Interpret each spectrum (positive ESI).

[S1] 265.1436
191.0703=100% C11H11O3+ (C4H10O lost)
247.1329=55% C15H19O3+ (H2O lost)
219.1745=54%
205.1588=43%
265.1434=27% precursor
229.1226=27% C15H17O2+ (2 H2O lost)
247.1693=19%
187.1119=15% C13H15O+ (C2H6O3 lost)
163.0754=15% C10H11O2+ (C5H10O2 lost)
187.1481=13% C14H19+ (CH2O4 lost)
209.0809=13% C11H13O4+ (C4H8 lost)
159.1169=10% C12H15+ (C3H6O4 lost)
145.1012=10% C11H13+ (C4H8O4 lost)
229.1577=10%
135.0805=10% C9H11O+ (C6H10O3 lost)
194.1259=9%
201.1275=8% C14H17O+ (CH2O2 + H2O lost)
107.0855=8% C8H11+ (C7H10O4 lost)
149.0962=8% C10H13O+ (C5H8O3 lost)
119.0855=8% C9H11+ (C6H10O4 lost)
99.0442=7% C5H7O2+ (C10H14O2 lost)
93.0699=6% C7H9+ (C8H12O4 lost)
81.0701=6% C6H9+ (C9H12O4 lost)
163.1118=6% C11H15O+ (C4H6O3 lost)
121.1012=6% C9H13+ (C6H8O4 lost)
131.0856=6% C10H11+ (C5H10O4 lost)
205.1233=6% C13H17O2+ (C2H4O2 lost)
211.1116=5% C15H15O+ (3 H2O lost)
219.1383=5% C14H19O2+ (CH2O2 lost)
161.0961=5% C11H13O+ (C4H8O3 lost)
109.0649=5% C7H9O+ (C8H12O3 lost)
147.1167=5% C11H15+ (C4H6O4 lost)
147.0804=5% C10H11O+ (C5H10O3 lost)
189.1274=5% C13H17O+ (C2H4O3 lost)
105.0699=5% C8H9+ (C7H12O4 lost)
173.1325=5% C13H17+ (C2H4O4 lost)
Assignment: Ion formula C15H21O4+; adduct and structure open. RT 6.9 min.

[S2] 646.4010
99.0441=100% C5H7O2+
89.0598=77% C4H9O2+
133.0860=55% C6H13O3+
99.0805=18% C6H11O+
87.0442=14% C4H7O2+
215.1279=13% C11H19O4+
177.1123=11% C8H17O4+
81.0700=8% C6H9+
143.1066=5% C8H15O2+
117.0548=5% C5H9O3+
347.2069=5% C17H31O7+
303.1806=4% C15H27O6+
629.3743=4% C29H57O14+ (NH3 lost)
131.0703=4%
187.1331=3%
259.1543=3%
143.0707=3%
231.1581=3%
283.1752=3%
435.2575=2%
391.2318=2%
113.0962=2%
175.0968=2%
Assignment: Likely formula C29H56O14 ([M+NH4]+, ion C29H60NO14+). Likely class: Carboxylic acids and derivatives. RT 6.9 min.
Possible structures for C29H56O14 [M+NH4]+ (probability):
C#CCOCCOCCOCCOCCOCCOCCOCCOCCOCCOCCOCCOCCOCCO 0.21
other 0.79

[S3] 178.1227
105.0336=100% C7H5O+ (C4H11N lost)
178.1226=84% precursor
81.0701=31% C6H9+ (C5H7NO lost)
97.1013=9% C7H13+ (C4H3NO lost)
95.0856=9% C7H11+ (C4H5NO lost)
119.0492=8% C8H7O+ (C3H9N lost)
83.0857=6% C6H11+ (C5H5NO lost)
125.0962=4% C8H13O+ (C3H3N lost)
137.1324=4%
100.0758=4%
91.0542=3%
95.0492=3%
86.0601=2%
Assignment: Ion formula C11H16NO+; adduct and structure open. RT 6.9 min.

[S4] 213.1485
137.0961=100% C9H13O+ (C3H8O2 lost)
121.1012=64% C9H13+ (C3H8O3 lost)
195.1380=58% C12H19O2+ (H2O lost)
177.1274=48% C12H17O+ (2 H2O lost)
149.1325=48% C11H17+ (CH2O2 + H2O lost)
109.1012=36% C8H13+ (C4H8O3 lost)
139.0026=31%
119.0856=20% C9H11+ (C3H10O3 lost)
111.0805=20% C7H11O+ (C5H10O2 lost)
135.1168=19% C10H15+ (C2H6O3 lost)
107.0855=17% C8H11+ (C4H10O3 lost)
93.0699=13% C7H9+ (C5H12O3 lost)
159.1169=13% C12H15+ (3 H2O lost)
157.0132=12%
95.0855=11% C7H11+ (C5H10O3 lost)
83.0856=9% C6H11+ (C6H10O3 lost)
153.1274=9% C10H17O+ (C2H4O2 lost)
85.0649=9% C5H9O+ (C7H12O2 lost)
111.0077=7%
167.1430=6% C11H19O+ (CH2O2 lost)
125.0961=6% C8H13O+ (C4H8O2 lost)
81.0701=6% C6H9+ (C6H12O3 lost)
139.0754=5% C8H11O2+ (C4H10O lost)
155.1068=5% C9H15O2+ (C3H6O lost)
113.0961=5% C7H13O+ (C5H8O2 lost)
213.1478=4% precursor
153.0912=4%
123.0804=4%
95.0491=4%
109.0648=3%
79.0543=3%
125.1323=3%
105.0699=3%
91.0541=2%
97.0647=2%
99.0441=2%
Assignment: Likely formula C12H20O3 ([M+H]+, ion C12H21O3+). RT 6.9 min.

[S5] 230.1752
195.1380=100% C12H19O2+ (H2O + NH3 lost)
177.1275=40% C12H17O+ (2 H2O + NH3 lost)
137.0961=35% C9H13O+ (C3H11NO2 lost)
121.1012=27% C9H13+ (C3H11NO3 lost)
149.1326=23% C11H17+ (CH7NO3 lost)
213.1486=14% C12H21O3+ (NH3 lost)
119.0855=8% C9H11+ (C3H13NO3 lost)
135.1169=8% C10H15+ (C2H9NO3 lost)
109.1012=7% C8H13+ (C4H11NO3 lost)
111.0805=6% C7H11O+ (C5H13NO2 lost)
159.1169=5%
153.1275=4% C10H17O+ (C2H7NO2 lost)
107.0855=4% C8H11+ (C4H13NO3 lost)
167.1431=3% C11H19O+ (CH5NO2 lost)
155.1066=3% C9H15O2+ (C3H9NO lost)
85.0649=3% C5H9O+ (C7H15NO2 lost)
212.1635=3%
95.0855=3% C7H11+ (C5H13NO3 lost)
93.0699=2% C7H9+ (C5H15NO3 lost)
83.0857=2% C6H11+ (C6H13NO3 lost)
Assignment: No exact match. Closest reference: 2-((1S)-1-Hydroxypentyl)-4-methoxy-2,3-dihydropyran-6-one, CCCCC(O)C1CC(OC)=CC(=O)O1 ([M+NH4]+ 232.1543), shifted by -1.9793 (+CH2 -O). Ion C12H24NO3+, neutral C12H20O3. The link is tentative. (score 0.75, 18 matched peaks). RT 7.0 min.

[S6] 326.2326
154.1227=100% C9H16NO+ (C9H16O3 lost)
172.1333=55% C9H18NO2+ (C9H14O2 lost)
109.1013=14% C8H13+
291.1589=6%
95.0856=5% C7H11+
274.1888=5%
140.1070=5% C8H14NO+ (C10H18O3 lost)
309.1689=5%
137.0962=4% C9H13O+ (C9H19NO3 lost)
93.0700=4% C7H9+
119.0855=4%
158.1177=4%
256.1779=3%
291.2180=3%
245.1538=3%
107.0857=3%
133.1013=3%
81.0702=3%
309.1329=3%
263.1643=3%
308.2246=3%
273.1484=2%
91.0541=2%
155.1262=2%
95.0493=2%
173.1172=2%
121.1013=2%
145.1009=2%
Assignment: Ion formula C18H32NO4+; adduct and structure open. RT 7.0 min.

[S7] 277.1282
157.0495=100% C7H9O4+ (C5H12O3 lost)
133.0495=16% C5H9O4+ (C7H12O3 lost)
129.0182=12% C5H5O4+ (C7H16O3 lost)
105.0182=8% C3H5O4+ (C9H16O3 lost)
115.0389=4% C5H7O3+ (C7H14O4 lost)
139.0025=4%
203.0913=3% C9H15O5+ (C3H6O2 lost)
157.0149=2%
Assignment: Level 2: Triethyl citrate | C12H20O7 | [M+H]+ | CCOC(=O)CC(O)(CC(=O)OCC)C(=O)OCC Regioisomers cannot be ruled out by MS2. (Organic acids and derivatives / Carboxylic acids and derivatives). RT 7.0 min.

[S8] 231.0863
157.0497=100% C7H9O4+ (C3H6O2 lost)
133.0496=49% C5H9O4+ (C5H6O2 lost)
155.0890=46%
129.0182=28% C5H5O4+ (C5H10O2 lost)
105.0183=23% C3H5O4+ (C7H10O2 lost)
121.1012=22%
99.0264=20%
93.0700=11% C7H9+ (C3H6O6 lost)
81.0701=11% C6H9+ (C4H6O6 lost)
139.0027=10%
196.1414=10%
95.0855=10% C7H11+ (C3H4O6 lost)
109.1013=7% C8H13+ (C2H2O6 lost)
213.0908=7%
107.0856=7% C8H11+ (C2H4O6 lost)
115.0390=6% C5H7O3+ (C5H8O3 lost)
163.1482=6%
123.1168=6%
137.1325=5%
111.0077=5% C5H3O3+ (C5H12O3 lost)
157.0140=5% C6H5O5+ (C4H10O lost)
113.0420=5%
87.0078=4% C3H3O3+ (C7H12O3 lost)
213.1274=4%
185.0957=4%
181.1591=4%
171.1184=4%
178.1310=3%
119.0855=3%
153.0733=3%
135.1170=3%
111.0806=3%
101.0421=3%
171.0807=3%
79.0545=3%
85.0648=3%
Assignment: Ion formula C10H15O6+; adduct and structure open. RT 7.0 min.

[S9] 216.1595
170.1176=100% C9H16NO2+ (C2H6O lost)
86.0965=95% C5H12N+ (C6H10O3 lost)
128.1070=64% C7H14NO+ (piece *CN(CCCC)C(C)=O)
174.1489=12% C9H20NO2+ (C2H2O lost)
216.1596=3% precursor
Assignment: C11H21NO3, seen as [M+H]+; assigned to Ethyl 3-(N-butylacetamido)propionate, CCCCN(CCC(=O)OCC)C(C)=O. Likely class: Carboxylic acids and derivatives. RT 7.0 min.
Possible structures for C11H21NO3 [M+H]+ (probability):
Ethyl 3-(N-butylacetamido)propionate, CCCCN(CCC(=O)OCC)C(C)=O 0.96
other 0.04

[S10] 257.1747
193.1587=100% C13H21O+ (CH2O2 + H2O lost)
175.1482=99% C13H19+ (CH6O4 lost)
107.0856=77% C8H11+ (C6H14O4 lost)
135.1168=49% C10H15+ (C4H10O4 lost)
212.2009=46%
239.1644=46% C14H23O3+ (H2O lost)
133.1012=45% C10H13+ (C4H12O4 lost)
221.1538=42% C14H21O2+ (2 H2O lost)
105.0699=35% C8H9+ (C6H16O4 lost)
95.0855=26% C7H11+ (C7H14O4 lost)
119.0856=24% C9H11+ (C5H14O4 lost)
151.1118=19% C10H15O+ (C4H10O3 lost)
121.1012=17% C9H13+ (C5H12O4 lost)
81.0700=15% C6H9+ (C8H16O4 lost)
93.0700=13% C7H9+ (C7H16O4 lost)
109.1012=13% C8H13+ (C6H12O4 lost)
147.1167=12% C11H15+ (C3H10O4 lost)
123.1169=12% C9H15+ (C5H10O4 lost)
222.1573=12%
211.1691=11% C13H23O2+ (CH2O2 lost)
165.0005=11%
125.0962=10% C8H13O+ (C6H12O3 lost)
161.1327=10% C12H17+ (C2H8O4 lost)
199.0520=9%
137.0960=9% C9H13O+ (C5H12O3 lost)
123.0804=9% C8H11O+ (C6H14O3 lost)
203.1431=8% C14H19O+ (3 H2O lost)
168.1102=7%
149.0961=7%
181.1045=7%
179.1431=7% C12H19O+ (C2H6O3 lost)
91.0542=6% C7H7+ (C7H18O4 lost)
109.0648=6% C7H9O+ (C7H16O3 lost)
149.1327=6% C11H17+ (C3H8O4 lost)
79.0544=6% C6H7+ (C8H18O4 lost)
163.1483=6% C12H19+ (C2H6O4 lost)
Assignment: Likely formula C14H24O4 ([M+H]+, ion C14H25O4+). RT 7.0 min.

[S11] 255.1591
111.0440=100% C6H7O2+ (C8H16O2 lost)
121.1011=18% C9H13+ (C5H10O4 lost)
159.1169=14% C12H15+ (C2H8O4 lost)
219.1380=13% C14H19O2+ (2 H2O lost)
83.0493=11% C5H7O+ (C9H16O3 lost)
119.0855=10% C9H11+ (C5H12O4 lost)
157.1012=5% C12H13+ (C2H10O4 lost)
179.1066=5% C11H15O2+ (C3H8O2 lost)
81.0700=5% C6H9+ (C8H14O4 lost)
183.1168=5% C14H15+ (H8O4 lost)
201.1273=5% C14H17O+ (3 H2O lost)
133.1011=5% C10H13+ (C4H10O4 lost)
237.1485=5% C14H21O3+ (H2O lost)
109.1012=4% C8H13+ (C6H10O4 lost)
129.0545=4% C6H9O3+ (C8H14O lost)
161.0961=4%
173.1325=3%
135.0804=3%
177.1273=3%
99.0440=3%
107.0855=3%
177.0911=3%
105.0699=2%
163.0752=2%
93.0699=2%
131.0854=2%
Assignment: Ion formula C14H23O4+; adduct and structure open. RT 7.1 min.

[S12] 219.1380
159.1169=100% C12H15+ (C2H4O2 lost)
219.1380=65% precursor
157.1013=34% C12H13+ (C2H6O2 lost)
201.1273=22% C14H17O+ (H2O lost)
173.1325=21% C13H17+ (CH2O2 lost)
183.1169=20% C14H15+ (2 H2O lost)
161.0961=19% C11H13O+ (C3H6O lost)
131.0855=18% C10H11+ (C4H8O2 lost)
159.0807=17% C11H11O+ (C3H8O lost)
121.1012=16% C9H13+ (C5H6O2 lost)
201.0909=15%
119.0856=15% C9H11+ (C5H8O2 lost)
105.0699=15% C8H9+ (C6H10O2 lost)
145.1012=9% C11H13+ (C3H6O2 lost)
173.0963=8% C12H13O+ (C2H6O lost)
177.0910=8% C11H13O2+ (C3H6 lost)
111.0441=8% C6H7O2+ (C8H12 lost)
81.0700=7% C6H9+ (C8H10O2 lost)
163.0754=7% C10H11O2+ (C4H8 lost)
155.0854=7% C12H11+ (C2H8O2 lost)
133.1012=7% C10H13+ (C4H6O2 lost)
177.1273=7% C12H17O+ (C2H2O lost)
117.0700=6% C9H9+ (C5H10O2 lost)
93.0699=5% C7H9+ (C7H10O2 lost)
143.0856=5% C11H11+ (C3H8O2 lost)
175.1119=4% C12H15O+ (C2H4O lost)
91.0542=4%
121.0649=4%
191.1427=3%
149.0962=3%
107.0854=3%
135.0804=3%
145.0647=3%
95.0855=3%
79.0544=3%
109.0647=3%
Assignment: Ion formula C14H19O2+; adduct and structure open. RT 7.1 min.

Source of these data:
Source given for the study: environmental samples
Instrument: Q Exactive
Study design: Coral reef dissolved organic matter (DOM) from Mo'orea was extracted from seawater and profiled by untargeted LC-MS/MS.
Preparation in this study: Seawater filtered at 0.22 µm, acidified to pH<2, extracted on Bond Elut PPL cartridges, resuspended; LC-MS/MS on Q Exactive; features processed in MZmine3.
Material: seawater DOM (PPL extract)
Method: Q Exactive LC-MS/MS, PPL extract
Setting: coral reef, Mo'orea
Study: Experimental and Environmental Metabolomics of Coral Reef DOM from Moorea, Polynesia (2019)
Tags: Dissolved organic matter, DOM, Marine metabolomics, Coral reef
